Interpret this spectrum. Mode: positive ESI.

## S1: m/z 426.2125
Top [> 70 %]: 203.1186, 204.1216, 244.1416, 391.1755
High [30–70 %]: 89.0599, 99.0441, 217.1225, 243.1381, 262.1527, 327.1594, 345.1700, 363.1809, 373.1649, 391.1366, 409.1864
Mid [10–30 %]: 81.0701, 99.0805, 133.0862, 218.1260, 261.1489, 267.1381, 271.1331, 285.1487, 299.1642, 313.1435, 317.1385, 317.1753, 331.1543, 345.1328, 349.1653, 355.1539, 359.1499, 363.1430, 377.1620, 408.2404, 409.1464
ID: C21H32NO8+; most likely C21H28O8 as [M+NH4]+. No structure assigned. (p = 0.99). Observed at 6.1 min.
Annotated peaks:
  81.0701 C6H9+
  89.0599 C4H9O2+
  99.0441 C5H7O2+
  99.0805 C6H11O+
  217.1225 C14H17O2+
  243.1381 C16H19O2+ loss of C5H13NO6
  261.1489 C16H21O3+ loss of C5H11NO5
  267.1381 C18H19O2+ loss of C3H13NO6
  285.1487 C18H21O3+ loss of C3H11NO5
  299.1642 C19H23O3+ loss of C2H9NO5
  313.1435 C19H21O4+ loss of C2H11NO4
  317.1385 C18H21O5+ loss of C3H11NO3
  317.1753 C19H25O4+ loss of C2H7NO4
  327.1594 C20H23O4+ loss of CH9NO4
  331.1543 C19H23O5+ loss of C2H9NO3
  345.1328 C19H21O6+ loss of C2H11NO2
  345.1700 C20H25O5+ loss of CH7NO3
  349.1653 C19H25O6+ loss of C2H7NO2
  355.1539 C21H23O5+ loss of H9NO3
  359.1499 C20H23O6+ loss of CH9NO2
  363.1809 C20H27O6+ loss of CH5NO2
  373.1649 C21H25O6+ loss of 2 H2O + NH3
  391.1755 C21H27O7+ loss of H2O + NH3
  409.1864 C21H29O8+ loss of NH3

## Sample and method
Source given for the study: Ocean Environmental Samples
Instrument: Q Exactive
Run details: method: Q Exactive
Data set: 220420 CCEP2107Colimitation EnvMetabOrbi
